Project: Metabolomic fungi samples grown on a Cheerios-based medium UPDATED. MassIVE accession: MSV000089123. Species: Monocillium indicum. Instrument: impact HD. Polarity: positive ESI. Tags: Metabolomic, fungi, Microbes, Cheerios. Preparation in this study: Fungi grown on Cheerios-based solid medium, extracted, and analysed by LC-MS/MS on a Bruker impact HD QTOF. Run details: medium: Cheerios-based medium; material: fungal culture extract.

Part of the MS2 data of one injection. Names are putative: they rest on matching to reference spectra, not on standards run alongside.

{"id": 1, "selected_ion_mz": 316.2121, "charge_state": "1+", "rt_seconds": 136, "peakList": {"102.0900": [1000, "C5H12NO+"], "123.1161": [333, "C9H15+ (C7H15NO5 lost)"], "316.2135": [249, "C16H30NO5+ precursor"], "81.0696": [147, "C6H9+"], "128.1075": 142, "115.0384": [121, "C5H7O3+"], "84.0802": [77, "C5H10N+"], "105.0317": 66, "149.0597": [64, "C9H9O2+ (C7H21NO3 lost)"], "184.1715": 62, "103.0932": 56, "95.0850": [45, "C7H11+"]}}
Call: Likely formula C16H29NO5 ([M+H]+, ion C16H30NO5+). Likely class: Fatty Acyls. Confidence 0.90.
Candidates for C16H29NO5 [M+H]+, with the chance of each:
- COC(=O)CCC(=O)OCCN1C(C)(C)CC(O)CC1(C)C 0.11
- CC1(C)CC(OC(=O)CCCC(=O)O)CC(C)(C)N1CCO (in silico) 0.03
- COC(=O)CCC(=O)OC1CC(C)(C)N(CCO)C(C)(C)C1 (in silico) 0.03
- other 0.83

{"id": 2, "selected_ion_mz": 192.0653, "charge_state": "1+", "rt_seconds": 150, "peakList": {"146.0593": [1000, "C9H8NO+ (CH2O2 lost)"], "128.0482": [576, "C9H6N+ (CH2O2 + H2O lost)"], "132.0437": [116, "C8H6NO+ (C2H4O2 lost)"], "147.0622": 69, "118.0642": [60, "C8H8N+ (C2H2O3 lost)"], "144.0435": 55}}
Call: Level 2: (2-oxo-2,3-dihydro-1H-indol-3-yl)acetic acid | C10H9NO3 | [M+H]+ | O=C(O)CC1C(O)=Nc2ccccc21 The spectrum does not separate it from 2-oxo-1,2,3,4-tetrahydroquinoline-4-carboxylic acid (O=C1CC(C(=O)O)c2ccccc2N1).

{"id": 3, "selected_ion_mz": 245.1285, "charge_state": "1+", "rt_seconds": 172, "peakList": {"154.0730": [1000, "C7H10N2O2+•"], "120.0803": [917, "C8H10N+ (C6H7NO2 lost)"], "98.0589": [350, "C5H8NO+ (C9H9NO lost)"], "159.0915": [187, "C10H11N2+ (C4H6O2 lost)"], "132.0797": [160, "C9H10N+ (C5H7NO2 lost)"], "245.1287": [145, "C14H17N2O2+ precursor"], "103.0527": 136, "153.0647": [129, "C7H9N2O2+ (C7H8 lost)"], "70.0649": [124, "C4H8N+ (C10H9NO2 lost)"], "146.0575": 99, "155.0748": 79, "172.1095": 76, "217.1337": [75, "C13H17N2O+ (CO lost)"], "121.0831": 72, "188.0693": [60, "C11H10NO2+ (C3H7N lost)"], "130.0638": [58, "C9H8N+ (C5H9NO2 lost)"], "105.0674": 55, "125.0695": [45, "C6H9N2O+ (C8H8O lost)"]}}
Call: The ion is C14H17N2O2+. Likely class: Carboxylic acids and derivatives. Confidence 1.00.

{"id": 4, "selected_ion_mz": 162.0543, "charge_state": "1+", "rt_seconds": 174, "peakList": {"116.0488": [1000, "C8H6N+ (CH2O2 lost)"], "117.0564": [725, "C8H7N+•"], "91.0546": [578, "C7H7+ (C2HNO2 lost)"], "118.0637": [504, "C8H8N+ (CO2 lost)"], "144.0442": [435, "C9H6NO+ (H2O lost)"], "89.0382": [374, "C7H5+ (C2H3NO2 lost)"], "145.0473": 102, "162.0556": [100, "C9H8NO2+ precursor"], "105.0691": 57, "90.0453": 46}}
Call: Indole-3-carboxylic acid, C9H7NO2, [M+H]+, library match (level 2). SMILES O=C(O)c1c[nH]c2ccccc12

{"id": 5, "selected_ion_mz": 146.0592, "charge_state": "1+", "rt_seconds": 175, "peakList": {"91.0539": [1000, "C7H7+ (C2HNO lost)"], "118.0638": [937, "C8H8N+ (CO lost)"], "117.0567": [906, "C8H7N+•"], "89.0379": [170, "C7H5+ (C2H3NO lost)"], "116.0485": [76, "C8H6N+ (CH2O lost)"], "119.0684": 72, "65.0392": [45, "C5H5+ (C4H3NO lost)"], "92.0583": 42, "146.0570": 42}}
Call: The ion is C9H8NO+. Confidence 1.00.

{"id": 6, "selected_ion_mz": 243.0872, "charge_state": "1+", "rt_seconds": 184, "peakList": {"172.0859": [1000, "C10H10N3+ (C2HNO2 lost)"], "198.0660": [709, "C11H8N3O+ (CH3NO lost)"], "243.0884": [557, "C12H11N4O2+ precursor"], "216.0769": [290, "C11H10N3O2+ (HCN lost)"], "145.0758": [211, "C9H9N2+ (C3H2N2O2 lost)"], "170.0696": [196, "C10H8N3+ (C2H3NO2 lost)"], "119.0852": 165, "123.0781": 159, "109.0648": 98, "130.0640": [97, "C9H8N+ (C3H3N3O2 lost)"], "200.0818": [92, "C11H10N3O+ (HNCO lost)"], "173.0871": 77, "118.0640": [76, "C8H8N+ (C4H3N3O2 lost)"], "97.0650": 70, "217.0780": 68, "81.0694": 66, "163.1110": 60, "103.0551": 57}}
Call: Tentative: lumichrome (C12H10N4O2, [M+H]+), Cc1cc2nc3nc(O)nc(O)c3nc2cc1C, or a close isomer. Class: Organoheterocyclic compounds > Pteridines and derivatives.

{"id": 7, "selected_ion_mz": 280.1653, "charge_state": "1+", "rt_seconds": 187, "peakList": {"121.0748": [1000, "C7H9N2+ (C7H13NO3 lost)"], "149.0695": [660, "C8H9N2O+ (C6H13NO2 lost)"], "139.0855": [556, "C7H11N2O+ (C7H11NO2 lost)"], "280.1685": 125, "122.0781": 117, "163.0491": [101, "C8H7N2O2+ (C6H15NO lost)"], "140.0873": 96, "123.0839": 94, "80.0489": [74, "C5H6N+"], "151.0472": 71, "152.0333": [69, "C7H6NO3+ (C7H16N2 lost)"], "167.0809": [63, "C8H11N2O2+ (C6H11NO lost)"], "150.0720": 57, "234.1596": [51, "C13H20N3O+ (CH2O2 lost)"]}}
Call: Likely formula C14H21N3O3 ([M+H]+, ion C14H22N3O3+). Likely class: Carboxylic acids and derivatives. Confidence 0.97.
Candidates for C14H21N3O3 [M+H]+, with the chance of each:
- Cc1nc(C)c(C(=O)NC(CC(C)C)C(=O)O)nc1C 0.06
- CCC(C)C(NC(=O)c1nc(C)c(C)nc1C)C(=O)O 0.04
- other 0.90

{"id": 8, "selected_ion_mz": 458.2748, "charge_state": "1+", "rt_seconds": 201, "peakList": {"230.1383": [1000, "C11H20NO4+"], "173.0797": [271, "C8H13O4+"], "123.1172": [129, "C9H15+"], "231.1417": 127, "129.0541": [119, "C6H9O3+"], "458.2730": [93, "C23H40NO8+ precursor"], "101.0218": 61, "256.1547": [58, "C13H22NO4+"], "102.0911": [53, "C5H12NO+"], "99.0432": [48, "C5H7O2+"]}}
Call: Likely formula C23H39NO8 ([M+H]+, ion C23H40NO8+). Likely class: Carboxylic acids and derivatives. Confidence 0.93.
Candidates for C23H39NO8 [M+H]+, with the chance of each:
- CCOC(=O)CCC(=O)OCCN1C(C)(C)CC(OC(=O)CCC(=O)OCC)CC1(C)C (in silico) 0.22
- other 0.78

{"id": 9, "selected_ion_mz": 256.1692, "charge_state": "1+", "rt_seconds": 203, "peakList": {"167.0847": [1000, "C13H11+ (C4H11NO lost)"], "165.0694": 225, "152.0609": [223, "C12H8+•"], "166.0762": [125, "C13H10+•"], "168.0882": 114}}
Call: The ion is C17H22NO+. Likely class: Benzene and substituted derivatives. Confidence 1.00.

{"id": 10, "selected_ion_mz": 390.1926, "charge_state": "1+", "rt_seconds": 211, "peakList": {"193.0713": [1000, "C8H9N4O2+ (C14H15N lost)"], "322.1301": [442, "C17H16N5O2+ from *C12CC3C(=O)NC(=Cc4c[nH]cn4)C(=O)N3C1Nc1ccccc12"], "390.1921": [189, "C22H24N5O2+ precursor"], "192.0635": [147, "C8H8N4O2+•"], "198.1273": [142, "C14H16N+ (C8H8N4O2 lost)"], "323.1327": 93, "194.0737": 90, "165.0762": [62, "C7H9N4O+"], "191.0555": [61, "C8H7N4O2+ (C14H17N lost)"], "130.0647": [59, "C9H8N+"], "163.0610": [44, "C7H7N4O+"]}}
Call: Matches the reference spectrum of Roquefortine C. Formula C22H23N5O2, ion [M+H]+, structure C=CC(C)(C)C12CC3C(=O)NC(=Cc4c[nH]cn4)C(=O)N3C1Nc1ccccc12.

{"id": 11, "selected_ion_mz": 542.2388, "charge_state": "1+", "rt_seconds": 215, "peakList": {"542.2385": [1000, "C29H36NO9+ precursor"], "148.0388": [515, "C8H6NO2+"], "202.0491": [430, "C11H8NO3+"], "203.1428": [101, "C14H19O+"], "265.1233": 92, "283.1284": 88, "106.0283": [83, "C6H4NO+"], "202.1368": 79, "122.0598": [78, "C7H8NO+"], "123.0803": 76, "137.0574": 67, "123.0412": 67, "209.0789": 65, "161.0968": 63, "524.2247": [60, "C29H34NO8+ (H2O lost)"], "237.1149": 59, "386.1778": [57, "C18H28NO8+ (C11H8O lost)"], "203.0531": 54}}
Call: C29H35NO9, [M+H]+: 7-deacetylpyripyropene A or an isomer (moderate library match). CC(=O)OCC1(C)C(OC(C)=O)CCC2(C)C1CC(O)C1(C)Oc3cc(-c4cccnc4)oc(=O)c3C(O)C21. (Steroids and steroid derivatives)

{"id": 12, "selected_ion_mz": 265.1064, "charge_state": "1+", "rt_seconds": 217, "peakList": {"83.0492": [1000, "C5H7O+ (C9H10O4 lost)"], "139.0384": [922, "C7H7O3+ (C7H10O2 lost)"], "203.1059": [802, "C13H15O2+ (CH2O3 lost)"], "131.0836": 546, "160.0879": [407, "C11H12O+•"], "145.0634": [387, "C10H9O+ (C4H8O4 lost)"], "188.0828": [347, "C12H12O2+•"], "128.0613": [294, "C10H8+•"], "219.1004": [275, "C13H15O3+ (CH2O2 lost)"], "135.0438": [256, "C8H7O2+ (C6H10O3 lost)"], "129.0673": 249, "159.0801": [248, "C11H11O+ (C3H6O4 lost)"], "115.0535": [245, "C9H7+ (C5H10O5 lost)"], "191.1047": 212, "143.0825": 210, "187.0750": [203, "C12H11O2+ (C2H6O3 lost)"], "173.0593": [198, "C11H9O2+ (C3H8O3 lost)"], "204.1108": 186}}
Call: Likely formula C14H16O5 ([M+H]+, ion C14H17O5+). Confidence 0.96.
Candidates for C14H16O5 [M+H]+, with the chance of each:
- Infectopyrone, COc1cc(C(C)=CC(C)=CC(=O)O)oc(=O)c1C 0.19
- other 0.81

{"id": 13, "selected_ion_mz": 431.3156, "charge_state": "1+", "rt_seconds": 229, "peakList": {"271.2055": [1000, "C19H27O+ (C8H16O3 lost)"], "253.1944": [617, "C19H25+ (C8H18O4 lost)"], "121.0993": 190, "157.0999": [189, "C12H13+"], "272.2062": 171, "159.1173": 161, "171.1151": [115, "C13H15+"], "147.1161": [114, "C11H15+"], "254.1984": 112, "175.1127": 107, "123.0808": 101, "109.0996": 92, "413.3114": 89, "95.0839": 89, "113.0571": 88, "355.2637": [75, "C24H35O2+ (C3H8O2 lost)"], "131.0842": [74, "C10H11+"], "163.1113": [70, "C11H15O+"]}}
Call: Likely formula C27H42O4 ([M+H]+, ion C27H43O4+). Confidence 0.94.

{"id": 14, "selected_ion_mz": 321.1324, "charge_state": "1+", "rt_seconds": 238, "peakList": {"207.0648": [1000, "C11H11O4+ from *Cc1c(O)c2c(c(C)c1OC)COC2=O"], "159.0434": [337, "C10H7O2+ (C7H14O4 lost)"], "177.0540": [190, "C10H9O3+ (C7H12O3 lost)"], "208.0684": 115}}
Call: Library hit: mycophenolic acid; C17H20O6; [M+H]+; COc1c(C)c2c(c(O)c1CC=C(C)CCC(=O)O)C(=O)OC2. (Isocoumarans)

{"id": 15, "selected_ion_mz": 345.0967, "charge_state": "1+", "rt_seconds": 242, "peakList": {"271.0599": [1000, "C15H11O5+ (C3H6O2 lost)"], "257.0803": [458, "C15H13O4+ (C3H4O3 lost)"], "313.0723": 242, "298.0471": [218, "C16H10O6+•"], "286.0846": 217, "301.1065": [202, "C17H17O5+ (CO2 lost)"], "243.0636": [196, "C14H11O4+ (C4H6O3 lost)"], "285.0755": [168, "C16H13O5+ from *C1=CC(=O)C=C(OC)C12Oc1cc(C)cc(OC)c1C2=O"], "258.0868": [162, "C15H14O4+•"], "240.0777": [140, "C15H12O3+•"], "272.0659": 123, "256.0701": 98, "241.0806": 76, "270.0523": 76, "123.0789": 70, "242.0547": 62, "244.0671": 56, "226.0620": 47}}
Call: [M+H]+, C18H16O7, COC(=O)C1=CC(=O)C=C(OC)C12Oc1cc(C)cc(OC)c1C2=O, Trypacidin [level 2]. Compound class: Organoheterocyclic compounds > Benzofurans.

{"id": 16, "selected_ion_mz": 584.2489, "charge_state": "1+", "rt_seconds": 253, "peakList": {"584.2498": [1000, "C31H38NO10+ precursor"], "148.0385": [175, "C8H6NO2+"], "202.0492": [167, "C11H8NO3+"], "265.1222": [115, "C18H17O2+"], "318.1124": [69, "C20H16NO3+"], "386.1754": [69, "C25H24NO3+ (C6H14O7 lost)"], "283.1331": [65, "C18H19O3+"], "239.1428": [56, "C17H19O+"], "404.1862": [42, "C25H26NO4+ (C6H12O6 lost)"], "185.1317": [35, "C14H17+"], "106.0280": [27, "C6H4NO+"], "325.1440": 27, "122.0594": [25, "C7H8NO+"], "190.0486": [22, "C10H8NO3+"], "506.2165": [22, "C29H32NO7+ (C2H6O3 lost)"], "266.1253": 21, "344.1273": [20, "C22H18NO3+"], "203.0538": 20}}
Call: Pyripyropene A, C31H37NO10, [M+H]+, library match (level 2). SMILES CC(=O)OCC1(C)C(OC(C)=O)CCC2(C)C1CC(OC(C)=O)C1(C)Oc3cc(-c4cccnc4)oc(=O)c3C(O)C21. Class: Lipids and lipid-like molecules / Steroids and steroid derivatives.

{"id": 17, "selected_ion_mz": 354.2639, "charge_state": "1+", "rt_seconds": 258, "peakList": {"336.2527": [1000, "C20H34NO3+ (H2O lost)"], "318.2428": [734, "C20H32NO2+ (2 H2O lost)"], "337.2570": 231, "107.0858": [207, "C8H11+"], "93.0684": 187, "159.1152": [179, "C12H15+ (C8H21NO4 lost)"], "131.0867": 159, "95.0847": [156, "C7H11+"], "319.2475": 140, "121.0996": 129, "91.0536": [127, "C7H7+"], "145.0983": 123, "133.1010": [112, "C10H13+"], "123.0802": 104, "119.0840": 98, "173.1299": 97, "105.0688": [92, "C8H9+"], "135.1159": [87, "C10H15+"]}}
Call: Likely formula C20H35NO4 ([M+H]+, ion C20H36NO4+). Confidence 0.75.

{"id": 18, "selected_ion_mz": 435.1914, "charge_state": "1+", "rt_seconds": 260, "peakList": {"162.0540": [1000, "C9H8NO2+"], "349.1187": 781, "173.0704": [414, "C10H9N2O+"], "191.0809": [275, "C10H11N2O2+"], "150.0547": [257, "C8H8NO2+"], "146.0593": [244, "C9H8NO+"], "131.0479": [199, "C9H7O+"], "174.0542": [198, "C10H8NO2+"], "149.0482": 138, "350.1223": 127, "163.0579": 127, "242.1197": 95, "216.0992": 82, "341.9889": 66, "259.1450": 65, "367.1318": 64, "321.1220": [52, "C19H17N2O3+ (C6H10O2 lost)"], "123.0802": 49}}
Call: The ion is C25H27N2O5+. Likely class: Carboxylic acids and derivatives. Confidence 0.92.

{"id": 19, "selected_ion_mz": 311.1850, "charge_state": "1+", "rt_seconds": 261, "peakList": {"209.1171": [1000, "C12H17O3+ (C5H10O2 lost)"], "153.0536": [230, "C8H9O3+ (C9H18O2 lost)"], "123.0795": 196, "237.1122": [137, "C13H17O4+ (C4H10O lost)"], "210.1209": 134, "111.0443": [122, "C6H7O2+"], "121.0627": 100, "121.0997": [90, "C9H13+ (C8H14O5 lost)"], "119.0826": 80, "191.1062": [78, "C12H15O2+ (C5H12O3 lost)"], "109.0625": 75, "172.9880": 74, "109.1023": 73, "181.0833": 73, "137.0948": [68, "C9H13O+ (C8H14O4 lost)"], "107.0514": 68, "123.1173": [64, "C9H15+ (C8H12O5 lost)"], "112.0466": 57}}
Call: The ion is C17H27O5+. Confidence 0.92.

{"id": 20, "selected_ion_mz": 243.1013, "charge_state": "1+", "rt_seconds": 262, "peakList": {"131.0487": [1000, "C9H7O+ (C6H8O2 lost)"], "165.0689": [822, "C13H9+ (C2H6O3 lost)"], "243.1019": [763, "C15H15O3+ precursor"], "155.0845": [697, "C12H11+ (C3H4O3 lost)"], "183.0798": [364, "C13H11O+ (C2H4O2 lost)"], "166.0760": 331, "154.0762": [282, "C12H10+•"], "152.0607": [243, "C12H8+•"], "103.0532": [240, "C8H7+ (C7H8O3 lost)"], "141.0684": [229, "C11H9+ (C4H6O3 lost)"], "153.0678": 223, "167.0852": [206, "C13H11+ (C2H4O3 lost)"], "132.0517": 164, "128.0620": [154, "C10H8+•"], "129.0690": [130, "C10H9+ (C5H6O3 lost)"], "187.1110": [128, "C13H15O+ (C2O2 lost)"], "215.1072": 122, "123.0804": 119}}
Call: Likely formula C15H14O3 ([M+H]+, ion C15H15O3+). Likely class: Kavalactones. Confidence 0.98.
Candidates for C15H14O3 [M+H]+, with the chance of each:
- Penstyrylpyrone, COc1cc(C=Cc2ccccc2)oc(=O)c1C 0.48
- 5-methoxy-7-[(E)-2-phenylethenyl]-3H-oxepin-2-one, COC1=CCC(=O)OC(C=Cc2ccccc2)=C1 0.05
- other 0.47

{"id": 21, "selected_ion_mz": 325.0709, "charge_state": "1+", "rt_seconds": 268, "peakList": {"310.0470": [1000, "C17H10O6+•"], "325.0710": [555, "C18H13O6+ precursor"], "281.0444": [413, "C16H9O5+ (C2H4O lost)"], "282.0504": 180, "311.0501": 171, "297.0754": [47, "C17H13O5+ (CO lost)"]}}
Call: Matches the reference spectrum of Sterigmatocystin. Formula C18H12O6, ion [M+H]+, structure COc1cc2c(c3oc4cccc(O)c4c(=O)c13)C1C=COC1O2. (Phenylpropanoids and polyketides > Sterigmatocystins)

{"id": 22, "selected_ion_mz": 510.2481, "charge_state": "1+", "rt_seconds": 272, "peakList": {"510.2488": [1000, "C29H36NO7+ precursor"], "202.0494": [692, "C11H8NO3+"], "148.0383": [202, "C8H6NO2+"], "203.0532": 105, "189.1634": [78, "C14H21+"], "133.1003": [48, "C10H13+"]}}
Call: The ion is C29H36NO7+. Likely class: Steroids and steroid derivatives. Confidence 1.00.

{"id": 23, "selected_ion_mz": 319.1440, "charge_state": "1+", "rt_seconds": 281, "peakList": {"132.0804": [1000, "C9H10N+ (C11H9NO2 lost)"], "91.0537": [945, "C7H7+"], "291.1494": [478, "C19H19N2O+ (CO lost)"], "201.1023": [285, "C12H13N2O+ (C8H6O lost)"], "234.1265": [242, "C17H16N+ (C3H3NO2 lost)"], "219.1045": [129, "C16H13N+•"], "292.1530": 128, "133.0823": 109, "123.0804": 86, "319.1449": [86, "C20H19N2O2+ precursor"], "160.0760": [63, "C10H10NO+ (C10H9NO lost)"], "205.0993": [52, "C16H13+ (C4H6N2O2 lost)"], "137.0946": [47, "C9H13O+ (C11H6N2O lost)"], "202.1058": 47, "111.0786": 46, "92.0567": 46, "204.0962": 43}}
Call: Likely formula C20H18N2O2 ([M+H]+, ion C20H19N2O2+). Confidence 0.96.
Candidates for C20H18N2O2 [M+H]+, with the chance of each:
- 3,6-dibenzylidene-1,4-dimethylpiperazine-2,5-dione, Cn1c(=O)c(=Cc2ccccc2)n(C)c(=O)c1=Cc1ccccc1 0.48
- other 0.52

{"id": 24, "selected_ion_mz": 524.2644, "charge_state": "1+", "rt_seconds": 289, "peakList": {"524.2643": [1000, "C30H38NO7+ precursor"], "202.0491": [814, "C11H8NO3+"], "148.0383": [300, "C8H6NO2+"], "203.0533": 175, "189.1621": [143, "C14H21+"], "133.1005": [91, "C10H13+"], "190.0473": 71, "123.0400": 66, "209.0802": 46, "295.1550": 40, "123.0787": 40, "195.0975": 37, "95.0838": 36, "147.1159": [36, "C11H15+"], "216.0667": 35}}
Call: Likely formula C30H37NO7 ([M+H]+, ion C30H38NO7+). Likely class: Steroids and steroid derivatives. Confidence 0.79.
Candidates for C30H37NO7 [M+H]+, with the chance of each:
- Pyripyropene R, CCC(=O)OC1CCC2(C)C3Cc4c(cc(-c5cccnc5)oc4=O)OC3(C)CCC2C1(C)COC(C)=O 0.24
- Pyripyropene P, CCC(=O)OCC1(C)C(OC(C)=O)CCC2(C)C3Cc4c(cc(-c5cccnc5)oc4=O)OC3(C)CCC12 0.10
- other 0.66

{"id": 25, "selected_ion_mz": 507.2277, "charge_state": "1+", "rt_seconds": 298, "peakList": {"238.1218": [1000, "C16H16NO+"], "105.0322": [417, "C7H5O+"], "117.0693": [235, "C9H9+"], "239.1255": 200, "224.1073": [134, "C15H14NO+"], "256.1317": [114, "C16H18NO2+"], "123.0800": 43, "225.1086": 43, "122.0573": 43, "97.0653": 42}}
Call: Level 3: C32H30N2O4 | [M+H]+ | Asperphenamate or isomer | c1ccccc1CC(NC(=O)c1ccccc1)C(=O)OCC(Cc1ccccc1)NC(=O)c1ccccc1. Compound class: Carboxylic acids and derivatives.

{"id": 26, "selected_ion_mz": 639.2430, "charge_state": "1+", "rt_seconds": 298, "peakList": {"537.2121": [1000, "C30H33O9+ (C4H6O3 lost)"], "519.2006": [841, "C30H31O8+ (C4H8O4 lost)"], "501.1905": [560, "C30H29O7+ (C4H10O5 lost)"], "579.2229": [552, "C32H35O10+ (C2H4O2 lost)"], "473.1974": [523, "C22H33O11+ (C12H6O lost)"], "551.2295": 511, "491.2047": [466, "C29H31O7+ (C5H8O5 lost)"], "639.2448": [465, "C34H39O12+ precursor"], "509.2144": [459, "C29H33O8+ (C5H6O4 lost)"], "259.0961": [389, "C15H15O4+"], "520.2038": 374, "597.2359": 374, "561.2103": [341, "C32H33O9+ (C2H6O3 lost)"], "538.2169": 338, "492.2101": 296, "495.1986": [290, "C28H31O8+ (C6H8O4 lost)"], "477.1891": [256, "C28H29O7+ (C6H10O5 lost)"], "389.1395": 228}}
Call: [M+H]+ of C34H38O12; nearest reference CC(=O)OC1(C)C(=O)C2=COC3(C=C2C(=C2C(=O)C(C)(OC(C)=O)C(=O)C4=COC5(CCCC(C)O5)CC42)C1=O)CCCC(C)O3, or a close isomer.

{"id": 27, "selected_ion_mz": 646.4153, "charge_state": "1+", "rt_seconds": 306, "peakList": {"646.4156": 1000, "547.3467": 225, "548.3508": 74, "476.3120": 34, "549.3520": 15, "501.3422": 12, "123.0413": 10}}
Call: Likely formula C32H57N5O7 ([M+Na]+, ion C32H57N5NaO7+). Another ion of the same compound would help confirm this. Confidence 0.92.

{"id": 28, "selected_ion_mz": 354.2640, "charge_state": "1+", "rt_seconds": 306, "peakList": {"182.1172": [1000, "C10H16NO2+ (C10H20O2 lost)"], "200.1273": [739, "C10H18NO3+ (C10H18O lost)"], "312.2511": [291, "C18H34NO3+ (C2H2O lost)"], "165.0914": 214, "137.0950": [208, "C9H13O+"], "123.0793": 207, "164.1077": 151, "183.1204": 145, "201.1315": 134, "294.2418": [130, "C18H32NO2+ (C2H4O2 lost)"], "109.1010": [128, "C8H13+"], "224.1278": [100, "C12H18NO3+ (C8H18O lost)"], "95.0852": [99, "C7H11+"], "109.0653": [99, "C7H9O+"], "136.1123": [97, "C9H14N+"], "123.1149": 96, "313.2543": 92, "327.0884": 91}}
Call: The ion is C20H36NO4+. Confidence 1.00.

{"id": 29, "selected_ion_mz": 305.1282, "charge_state": "1+", "rt_seconds": 309, "peakList": {"187.0858": [1000, "C11H11N2O+ (C8H6O lost)"], "118.0642": [262, "C8H8N+ (C11H9NO2 lost)"], "305.1282": [141, "C19H17N2O2+ precursor"], "188.0891": 122, "290.1035": [103, "C18H14N2O2+•"], "289.0969": [89, "C18H13N2O2+ (CH4 lost)"], "277.1333": [82, "C18H17N2O+ (CO lost)"], "117.0575": 71, "91.0537": [65, "C7H7+"], "132.0802": [64, "C9H10N+ (C10H7NO2 lost)"], "212.0558": 58}}
Call: Likely formula C19H16N2O2 ([M+H]+, ion C19H17N2O2+). Likely class: Diazines. Confidence 0.96.
Candidates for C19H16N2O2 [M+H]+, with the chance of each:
- 3,6-dibenzylidene-5-methoxypyrazin-2-one, COc1nc(=Cc2ccccc2)c(=O)[nH]c1=Cc1ccccc1 0.48
- 3,6-dibenzylidene-1-methylpiperazine-2,5-dione, Cn1c(=Cc2ccccc2)c(O)nc(=Cc2ccccc2)c1=O 0.04
- other 0.48
